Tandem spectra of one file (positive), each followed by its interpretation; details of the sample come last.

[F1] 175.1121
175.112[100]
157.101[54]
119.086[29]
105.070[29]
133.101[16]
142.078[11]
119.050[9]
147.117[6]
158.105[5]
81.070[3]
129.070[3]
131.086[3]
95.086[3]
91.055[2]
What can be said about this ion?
Unassigned. Observed at 277 s.

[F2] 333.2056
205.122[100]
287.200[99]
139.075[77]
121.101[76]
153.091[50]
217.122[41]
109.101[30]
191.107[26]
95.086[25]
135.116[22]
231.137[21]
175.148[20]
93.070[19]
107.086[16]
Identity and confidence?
[M+H]+ of C20H28O4. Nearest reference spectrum pinusolidic acid, C=C1CCC2C(C)(C(=O)O)CCCC2(C)C1CCC1=CCOC1=O; the fit is partial, so an isomer is as likely. Observed at 313 s.
Fragment ions: 93.070: C7H9+; 95.086: C7H11+; 107.086: C8H11+; 109.101: C8H13+; 139.075: C8H11O2+; 153.091: C9H13O2+; 191.107: C12H15O2+; 205.122: C13H17O2+; 217.122: C14H17O2+; 231.137: C15H19O2+; 287.200: C19H27O2+ (CH2O2 lost)

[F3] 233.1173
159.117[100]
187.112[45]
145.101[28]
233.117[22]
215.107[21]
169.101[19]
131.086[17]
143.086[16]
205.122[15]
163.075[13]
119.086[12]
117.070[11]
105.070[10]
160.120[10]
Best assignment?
Tentative: fraxinellone (C14H16O3, [M+H]+), CC1=C2C(=O)OC(c3ccoc3)C2(C)CCC1, or a close isomer. Class: Organoheterocyclic compounds / Isobenzofurans. Observed at 316 s.
Fragment ions: 105.070: C8H9+; 117.070: C9H9+; 119.086: C9H11+; 143.086: C11H11+ (C3H6O3 lost); 169.101: C13H13+ (CH2O2 + H2O lost); 187.112: C13H15O+ (CH2O2 lost); 215.107: C14H15O2+ (H2O lost); 233.117: C14H17O3+ precursor

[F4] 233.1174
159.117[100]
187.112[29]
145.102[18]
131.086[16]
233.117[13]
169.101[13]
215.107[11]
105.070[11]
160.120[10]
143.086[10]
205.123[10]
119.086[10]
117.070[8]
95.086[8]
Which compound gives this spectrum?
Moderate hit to fraxinellone, C12=C(C)CCCC1(C)C(c1ccoc1)OC2=O; C14H16O3 as [M+H]+. The formula is firmer than the structure. Class: Organoheterocyclic compounds / Isobenzofurans. Observed at 319 s.
Fragment ions: 105.070: C8H9+; 117.070: C9H9+; 119.086: C9H11+; 143.086: C11H11+ (C3H6O3 lost); 169.101: C13H13+ (CH2O2 + H2O lost); 187.112: C13H15O+ (CH2O2 lost); 215.107: C14H15O2+ (H2O lost); 233.117: C14H17O3+ precursor

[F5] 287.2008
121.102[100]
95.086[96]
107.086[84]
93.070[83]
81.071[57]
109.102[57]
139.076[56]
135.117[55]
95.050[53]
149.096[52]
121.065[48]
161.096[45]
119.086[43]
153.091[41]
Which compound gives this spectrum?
Not annotated. Observed at 319 s.

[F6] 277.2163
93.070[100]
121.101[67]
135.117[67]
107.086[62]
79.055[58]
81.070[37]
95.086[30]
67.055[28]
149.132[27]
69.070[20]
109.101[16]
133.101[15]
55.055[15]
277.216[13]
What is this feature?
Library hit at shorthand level: FA 18:3;O | C18H30O3 | [M+H-H2O]+. Observed at 322 s.
Fragment ions: 55.055: C4H7+; 67.055: C5H7+; 69.070: C5H9+; 79.055: C6H7+; 81.070: C6H9+; 93.070: C7H9+; 95.086: C7H11+; 107.086: C8H11+; 109.101: C8H13+; 149.132: C11H17+; 277.216: C18H29O2+ precursor

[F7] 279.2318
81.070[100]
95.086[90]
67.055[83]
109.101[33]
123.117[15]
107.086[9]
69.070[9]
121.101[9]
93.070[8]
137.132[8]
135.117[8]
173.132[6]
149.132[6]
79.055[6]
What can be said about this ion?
FA 18:3, C18H30O2, [M+H]+ (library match). Observed at 341 s.
Fragment ions: 67.055: C5H7+; 69.070: C5H9+; 79.055: C6H7+; 81.070: C6H9+; 93.070: C7H9+; 95.086: C7H11+; 107.086: C8H11+; 109.101: C8H13+; 123.117: C9H15+; 137.132: C10H17+; 149.132: C11H17+

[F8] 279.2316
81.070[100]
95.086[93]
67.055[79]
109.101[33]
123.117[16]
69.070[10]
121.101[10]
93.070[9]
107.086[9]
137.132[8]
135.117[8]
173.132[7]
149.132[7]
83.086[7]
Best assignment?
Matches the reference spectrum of FA 18:3: C18H30O2, ion [M+H]+. (fatty acid). Observed at 344 s.
Fragment ions: 67.055: C5H7+; 69.070: C5H9+; 81.070: C6H9+; 83.086: C6H11+; 93.070: C7H9+; 95.086: C7H11+; 107.086: C8H11+; 109.101: C8H13+; 123.117: C9H15+; 137.132: C10H17+; 149.132: C11H17+

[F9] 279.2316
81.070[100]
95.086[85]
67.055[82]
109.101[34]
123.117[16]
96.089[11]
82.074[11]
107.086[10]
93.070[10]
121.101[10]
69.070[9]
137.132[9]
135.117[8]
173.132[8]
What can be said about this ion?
[M+H-H2O]+ of FA 18:2;O, C18H32O3; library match, given at the level the spectrum supports. Observed at 345 s.
Fragment ions: 67.055: C5H7+; 69.070: C5H9+; 81.070: C6H9+; 93.070: C7H9+; 95.086: C7H11+; 107.086: C8H11+; 109.101: C8H13+; 123.117: C9H15+; 137.132: C10H17+

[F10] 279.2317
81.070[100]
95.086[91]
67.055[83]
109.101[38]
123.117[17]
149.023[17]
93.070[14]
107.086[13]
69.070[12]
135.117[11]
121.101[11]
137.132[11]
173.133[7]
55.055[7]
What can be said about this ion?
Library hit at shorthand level: FA 18:2;O | C18H32O3 | [M+H-H2O]+. The places of the oxygens and of any double bond are not determined. Observed at 348 s.
Fragment ions: 55.055: C4H7+; 67.055: C5H7+; 69.070: C5H9+; 81.070: C6H9+; 93.070: C7H9+; 95.086: C7H11+; 107.086: C8H11+; 109.101: C8H13+; 123.117: C9H15+; 137.132: C10H17+

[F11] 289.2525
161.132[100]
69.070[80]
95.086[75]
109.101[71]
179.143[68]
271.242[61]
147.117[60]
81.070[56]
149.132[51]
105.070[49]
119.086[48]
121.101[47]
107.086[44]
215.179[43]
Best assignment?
[M+H-H2O]+ of FA 20:3, C20H34O2; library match, given at the level the spectrum supports. Belongs to fatty acid. Observed at 349 s.
Fragment ions: 69.070: C5H9+; 81.070: C6H9+; 95.086: C7H11+; 105.070: C8H9+; 107.086: C8H11+; 109.101: C8H13+; 119.086: C9H11+; 149.132: C11H17+; 161.132: C12H17+; 215.179: C16H23+ (C4H10O lost); 271.242: C20H31+ (H2O lost)

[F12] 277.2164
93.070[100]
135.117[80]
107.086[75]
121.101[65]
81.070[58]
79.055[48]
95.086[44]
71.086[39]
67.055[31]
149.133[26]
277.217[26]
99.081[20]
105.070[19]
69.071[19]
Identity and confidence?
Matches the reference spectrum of FA 18:3;O: C18H30O3, ion [M+H-H2O]+. The places of the oxygens and of any double bond are not determined. Compound class: fatty acid. Observed at 350 s.
Fragment ions: 67.055: C5H7+; 69.071: C5H9+; 71.086: C5H11+; 79.055: C6H7+; 81.070: C6H9+; 93.070: C7H9+; 95.086: C7H11+; 99.081: C6H11O+; 105.070: C8H9+; 107.086: C8H11+; 149.133: C11H17+; 277.217: C18H29O2+ precursor

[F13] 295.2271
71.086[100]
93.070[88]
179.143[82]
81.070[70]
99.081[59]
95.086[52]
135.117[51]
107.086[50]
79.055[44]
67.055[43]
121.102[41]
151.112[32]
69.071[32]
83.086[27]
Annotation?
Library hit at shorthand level: FA 18:3;O | C18H30O3 | [M+H]+. Observed at 350 s.
Fragment ions: 67.055: C5H7+; 69.071: C5H9+; 71.086: C5H11+; 79.055: C6H7+; 81.070: C6H9+; 83.086: C6H11+; 93.070: C7H9+; 95.086: C7H11+; 99.081: C6H11O+; 107.086: C8H11+; 151.112: C10H15O+; 179.143: C12H19O+

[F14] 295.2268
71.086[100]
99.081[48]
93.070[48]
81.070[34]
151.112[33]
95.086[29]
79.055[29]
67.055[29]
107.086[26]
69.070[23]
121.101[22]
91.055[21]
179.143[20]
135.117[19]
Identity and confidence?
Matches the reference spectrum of FA 18:3;O: C18H30O3, ion [M+H]+. Only the carbons, unsaturation and extra oxygens of the chain are known. Observed at 354 s.
Fragment ions: 67.055: C5H7+; 69.070: C5H9+; 71.086: C5H11+; 79.055: C6H7+; 81.070: C6H9+; 91.055: C7H7+; 93.070: C7H9+; 95.086: C7H11+; 99.081: C6H11O+; 107.086: C8H11+; 151.112: C10H15O+; 179.143: C12H19O+

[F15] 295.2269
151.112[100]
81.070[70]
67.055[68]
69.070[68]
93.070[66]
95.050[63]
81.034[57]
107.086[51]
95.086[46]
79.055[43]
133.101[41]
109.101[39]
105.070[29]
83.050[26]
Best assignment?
C18H30O3, seen as [M+H]+: FA 18:3;O. Class: fatty acid. Observed at 357 s.
Fragment ions: 67.055: C5H7+; 69.070: C5H9+; 79.055: C6H7+; 81.034: C5H5O+; 81.070: C6H9+; 83.050: C5H7O+; 93.070: C7H9+; 95.050: C6H7O+; 95.086: C7H11+; 105.070: C8H9+; 107.086: C8H11+; 109.101: C8H13+; 151.112: C10H15O+

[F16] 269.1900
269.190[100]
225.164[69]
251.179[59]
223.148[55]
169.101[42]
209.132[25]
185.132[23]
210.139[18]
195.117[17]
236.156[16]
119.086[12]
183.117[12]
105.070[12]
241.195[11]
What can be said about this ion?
Not annotated. Observed at 361 s.

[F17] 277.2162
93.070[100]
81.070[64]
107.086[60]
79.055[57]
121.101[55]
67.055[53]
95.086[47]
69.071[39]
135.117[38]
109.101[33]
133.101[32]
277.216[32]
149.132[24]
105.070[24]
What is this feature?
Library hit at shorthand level: FA 18:4 | C18H28O2 | [M+H]+. Belongs to fatty acid. Observed at 362 s.
Fragment ions: 67.055: C5H7+; 69.071: C5H9+; 79.055: C6H7+; 81.070: C6H9+; 93.070: C7H9+; 95.086: C7H11+; 105.070: C8H9+; 107.086: C8H11+; 109.101: C8H13+; 149.132: C11H17+; 277.216: C18H29O2+ precursor

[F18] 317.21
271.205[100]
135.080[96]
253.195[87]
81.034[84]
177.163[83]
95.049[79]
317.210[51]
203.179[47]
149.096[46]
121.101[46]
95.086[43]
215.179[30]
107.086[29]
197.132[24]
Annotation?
Tentative: 1-Naphthalenecarboxylic acid, 5-[2-(3-furanyl)ethyl]decahydro-1,4a-dimethyl-6-methylene-, (1S,4aS,5R)- (C20H28O3, [M+H]+), C=C1CCC2C(C)(C(=O)O)CCCC2(C)C1CCc1ccoc1, or a close isomer. Belongs to Lipids and lipid-like molecules / Prenol lipids. Observed at 364 s.
Fragment ions: 81.034: C5H5O+; 95.049: C6H7O+; 95.086: C7H11+; 107.086: C8H11+; 135.080: C9H11O+; 149.096: C10H13O+; 177.163: C13H21+; 197.132: C15H17+; 215.179: C16H23+; 253.195: C19H25+ (CH2O2 + H2O lost); 271.205: C19H27O+ (CH2O2 lost); 317.210: C20H29O3+ precursor

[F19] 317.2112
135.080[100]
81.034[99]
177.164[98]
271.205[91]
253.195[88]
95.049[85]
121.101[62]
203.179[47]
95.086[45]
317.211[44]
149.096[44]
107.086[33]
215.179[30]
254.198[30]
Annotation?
Formula C20H28O3, ion [M+H]+. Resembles 1-Naphthalenecarboxylic acid, 5-[2-(3-furanyl)ethyl]decahydro-1,4a-dimethyl-6-methylene-, (1S,4aS,5R)- (C=C1CCC2C(C)(C(=O)O)CCCC2(C)C1CCc1ccoc1) but not peak for peak; possibly an isomer. Observed at 366 s.
Fragment ions: 81.034: C5H5O+; 95.049: C6H7O+; 95.086: C7H11+; 107.086: C8H11+; 135.080: C9H11O+; 149.096: C10H13O+; 177.164: C13H21+; 215.179: C16H23+; 253.195: C19H25+ (CH2O2 + H2O lost); 271.205: C19H27O+ (CH2O2 lost); 317.211: C20H29O3+ precursor

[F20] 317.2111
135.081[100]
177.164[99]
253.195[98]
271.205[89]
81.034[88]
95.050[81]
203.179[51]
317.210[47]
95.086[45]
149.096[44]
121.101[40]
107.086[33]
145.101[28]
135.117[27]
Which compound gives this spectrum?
Level 3: C20H28O3 | [M+H]+ | 1-Naphthalenecarboxylic acid, 5-[2-(3-furanyl)ethyl]decahydro-1,4a-dimethyl-6-methylene-, (1S,4aS,5R)- or isomer | C=C1CCC2C(C)(C(=O)O)CCCC2(C)C1CCc1ccoc1. Observed at 367 s.
Fragment ions: 81.034: C5H5O+; 95.050: C6H7O+; 95.086: C7H11+; 107.086: C8H11+; 135.081: C9H11O+; 149.096: C10H13O+; 177.164: C13H21+; 253.195: C19H25+ (CH2O2 + H2O lost); 271.205: C19H27O+ (CH2O2 lost); 317.210: C20H29O3+ precursor

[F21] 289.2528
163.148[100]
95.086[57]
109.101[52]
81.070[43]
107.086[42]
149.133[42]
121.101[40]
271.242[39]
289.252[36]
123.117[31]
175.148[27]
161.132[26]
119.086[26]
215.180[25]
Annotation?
C20H34O2, seen as [M+H-H2O]+: FA 20:3. The chain is known only by its carbons and double bonds. Compound class: fatty acid. Observed at 376 s.
Fragment ions: 81.070: C6H9+; 95.086: C7H11+; 107.086: C8H11+; 109.101: C8H13+; 119.086: C9H11+; 123.117: C9H15+; 149.133: C11H17+; 161.132: C12H17+; 163.148: C12H19+; 175.148: C13H19+; 215.180: C16H23+ (C4H10O lost); 271.242: C20H31+ (H2O lost); 289.252: C20H33O+ precursor

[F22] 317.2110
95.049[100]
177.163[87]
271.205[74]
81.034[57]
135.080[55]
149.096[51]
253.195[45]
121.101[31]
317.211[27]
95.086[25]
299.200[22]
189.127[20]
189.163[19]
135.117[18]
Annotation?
[M+H]+ of C20H28O3. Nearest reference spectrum 1-Naphthalenecarboxylic acid, 5-[2-(3-furanyl)ethyl]decahydro-1,4a-dimethyl-6-methylene-, (1S,4aS,5R)-, C1CCC(C)(C(=O)O)C2CCC(=C)C(CCc3ccoc3)C12C; the fit is partial, so an isomer is as likely. Belongs to Lipids and lipid-like molecules > Prenol lipids. Observed at 383 s.
Fragment ions: 81.034: C5H5O+; 95.049: C6H7O+; 95.086: C7H11+; 135.080: C9H11O+; 149.096: C10H13O+; 177.163: C13H21+; 189.163: C14H21+; 253.195: C19H25+ (CH2O2 + H2O lost); 271.205: C19H27O+ (CH2O2 lost); 299.200: C20H27O2+ (H2O lost); 317.211: C20H29O3+ precursor

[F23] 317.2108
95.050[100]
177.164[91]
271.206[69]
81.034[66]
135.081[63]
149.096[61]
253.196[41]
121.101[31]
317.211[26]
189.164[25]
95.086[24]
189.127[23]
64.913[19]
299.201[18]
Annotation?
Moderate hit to 1-Naphthalenecarboxylic acid, 5-[2-(3-furanyl)ethyl]decahydro-1,4a-dimethyl-6-methylene-, (1S,4aS,5R)-, CC12CCCC(C)(C(=O)O)C1CCC(=C)C2CCc1ccoc1; C20H28O3 as [M+H]+. The formula is firmer than the structure. (Prenol lipids). Observed at 386 s.
Fragment ions: 81.034: C5H5O+; 95.050: C6H7O+; 95.086: C7H11+; 135.081: C9H11O+; 149.096: C10H13O+; 177.164: C13H21+; 189.164: C14H21+; 253.196: C19H25+ (CH2O2 + H2O lost); 271.206: C19H27O+ (CH2O2 lost); 299.201: C20H27O2+ (H2O lost); 317.211: C20H29O3+ precursor

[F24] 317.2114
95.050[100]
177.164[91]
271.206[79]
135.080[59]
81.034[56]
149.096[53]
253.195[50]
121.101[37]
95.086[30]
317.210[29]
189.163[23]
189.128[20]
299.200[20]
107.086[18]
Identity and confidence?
Formula C20H28O3, ion [M+H]+. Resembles 1-Naphthalenecarboxylic acid, 5-[2-(3-furanyl)ethyl]decahydro-1,4a-dimethyl-6-methylene-, (1S,4aS,5R)- (C=C1CCC2C(C)(C(=O)O)CCCC2(C)C1CCc1ccoc1) but not peak for peak; possibly an isomer. Class: Prenol lipids. Observed at 390 s.
Fragment ions: 81.034: C5H5O+; 95.050: C6H7O+; 95.086: C7H11+; 107.086: C8H11+; 135.080: C9H11O+; 149.096: C10H13O+; 177.164: C13H21+; 189.163: C14H21+; 253.195: C19H25+ (CH2O2 + H2O lost); 271.206: C19H27O+ (CH2O2 lost); 299.200: C20H27O2+ (H2O lost); 317.210: C20H29O3+ precursor

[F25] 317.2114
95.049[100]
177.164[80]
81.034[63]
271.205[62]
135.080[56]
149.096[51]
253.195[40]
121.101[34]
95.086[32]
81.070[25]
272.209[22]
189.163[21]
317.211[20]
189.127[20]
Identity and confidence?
[M+H]+ of C20H28O3. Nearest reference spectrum 1-Naphthalenecarboxylic acid, 5-[2-(3-furanyl)ethyl]decahydro-1,4a-dimethyl-6-methylene-, (1S,4aS,5R)-, C1(CCc2ccoc2)C(=C)CCC2C(C)(C(=O)O)CCCC12C; the fit is partial, so an isomer is as likely. Belongs to Lipids and lipid-like molecules > Prenol lipids. Observed at 390 s.
Fragment ions: 81.034: C5H5O+; 81.070: C6H9+; 95.049: C6H7O+; 95.086: C7H11+; 135.080: C9H11O+; 149.096: C10H13O+; 177.164: C13H21+; 189.163: C14H21+; 253.195: C19H25+ (CH2O2 + H2O lost); 271.205: C19H27O+ (CH2O2 lost); 317.211: C20H29O3+ precursor

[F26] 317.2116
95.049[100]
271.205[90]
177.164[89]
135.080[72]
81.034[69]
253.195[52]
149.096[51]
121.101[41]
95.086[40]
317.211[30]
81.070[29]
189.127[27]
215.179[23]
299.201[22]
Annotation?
[M+H]+ of C20H28O3. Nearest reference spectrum 1-Naphthalenecarboxylic acid, 5-[2-(3-furanyl)ethyl]decahydro-1,4a-dimethyl-6-methylene-, (1S,4aS,5R)-, C=C1CCC2C(C)(C(=O)O)CCCC2(C)C1CCc1ccoc1; the fit is partial, so an isomer is as likely. Compound class: Lipids and lipid-like molecules / Prenol lipids. Observed at 393 s.
Fragment ions: 81.034: C5H5O+; 81.070: C6H9+; 95.049: C6H7O+; 95.086: C7H11+; 135.080: C9H11O+; 149.096: C10H13O+; 177.164: C13H21+; 215.179: C16H23+; 253.195: C19H25+ (CH2O2 + H2O lost); 271.205: C19H27O+ (CH2O2 lost); 299.201: C20H27O2+ (H2O lost); 317.211: C20H29O3+ precursor

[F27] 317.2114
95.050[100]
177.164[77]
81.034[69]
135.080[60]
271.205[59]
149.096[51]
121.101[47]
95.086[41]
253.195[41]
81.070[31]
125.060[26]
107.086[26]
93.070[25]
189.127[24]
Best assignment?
Formula C20H28O3, ion [M+H]+. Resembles 1-Naphthalenecarboxylic acid, 5-[2-(3-furanyl)ethyl]decahydro-1,4a-dimethyl-6-methylene-, (1S,4aS,5R)- (c1occc1CCC1C(=C)CCC2C(C)(C(=O)O)CCCC12C) but not peak for peak; possibly an isomer. Observed at 394 s.
Fragment ions: 81.034: C5H5O+; 81.070: C6H9+; 93.070: C7H9+; 95.050: C6H7O+; 95.086: C7H11+; 107.086: C8H11+; 135.080: C9H11O+; 149.096: C10H13O+; 177.164: C13H21+; 253.195: C19H25+ (CH2O2 + H2O lost); 271.205: C19H27O+ (CH2O2 lost)

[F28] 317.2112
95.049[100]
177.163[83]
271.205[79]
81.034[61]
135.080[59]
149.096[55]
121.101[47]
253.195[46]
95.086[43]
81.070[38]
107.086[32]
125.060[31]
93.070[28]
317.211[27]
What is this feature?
Tentative: 1-Naphthalenecarboxylic acid, 5-[2-(3-furanyl)ethyl]decahydro-1,4a-dimethyl-6-methylene-, (1S,4aS,5R)- (C20H28O3, [M+H]+), C=C1CCC2C(C)(C(=O)O)CCCC2(C)C1CCc1ccoc1, or a close isomer. Observed at 397 s.
Fragment ions: 81.034: C5H5O+; 81.070: C6H9+; 93.070: C7H9+; 95.049: C6H7O+; 95.086: C7H11+; 107.086: C8H11+; 135.080: C9H11O+; 149.096: C10H13O+; 177.163: C13H21+; 253.195: C19H25+ (CH2O2 + H2O lost); 271.205: C19H27O+ (CH2O2 lost); 317.211: C20H29O3+ precursor

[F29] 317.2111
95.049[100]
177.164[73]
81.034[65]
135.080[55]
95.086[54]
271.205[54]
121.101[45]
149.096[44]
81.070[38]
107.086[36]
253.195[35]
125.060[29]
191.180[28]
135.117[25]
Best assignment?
Level 3: C20H28O3 | [M+H]+ | 1-Naphthalenecarboxylic acid, 5-[2-(3-furanyl)ethyl]decahydro-1,4a-dimethyl-6-methylene-, (1S,4aS,5R)- or isomer | C=C1CCC2C(C)(C(=O)O)CCCC2(C)C1CCc1ccoc1. Observed at 397 s.
Fragment ions: 81.034: C5H5O+; 81.070: C6H9+; 95.049: C6H7O+; 95.086: C7H11+; 107.086: C8H11+; 135.080: C9H11O+; 149.096: C10H13O+; 177.164: C13H21+; 253.195: C19H25+ (CH2O2 + H2O lost); 271.205: C19H27O+ (CH2O2 lost)

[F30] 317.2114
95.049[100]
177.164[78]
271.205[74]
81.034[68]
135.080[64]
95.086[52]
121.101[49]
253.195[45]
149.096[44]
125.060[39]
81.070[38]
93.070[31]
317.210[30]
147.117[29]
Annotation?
Formula C20H28O3, ion [M+H]+. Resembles 1-Naphthalenecarboxylic acid, 5-[2-(3-furanyl)ethyl]decahydro-1,4a-dimethyl-6-methylene-, (1S,4aS,5R)- (C=C1CCC2C(C)(C(=O)O)CCCC2(C)C1CCc1ccoc1) but not peak for peak; possibly an isomer. Observed at 400 s.
Fragment ions: 81.034: C5H5O+; 81.070: C6H9+; 93.070: C7H9+; 95.049: C6H7O+; 95.086: C7H11+; 135.080: C9H11O+; 149.096: C10H13O+; 177.164: C13H21+; 253.195: C19H25+ (CH2O2 + H2O lost); 271.205: C19H27O+ (CH2O2 lost); 317.210: C20H29O3+ precursor

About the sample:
Organism or sample type: Euphorbiaceae
Acquired on: Q-Exactive Plus
Preparation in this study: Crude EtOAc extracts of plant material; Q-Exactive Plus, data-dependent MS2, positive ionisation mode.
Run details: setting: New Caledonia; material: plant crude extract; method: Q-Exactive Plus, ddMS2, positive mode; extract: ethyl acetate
Dataset: New Caledonian Euphorbiaceae part1
Keywords: euphorbiaceae, new-caledonia
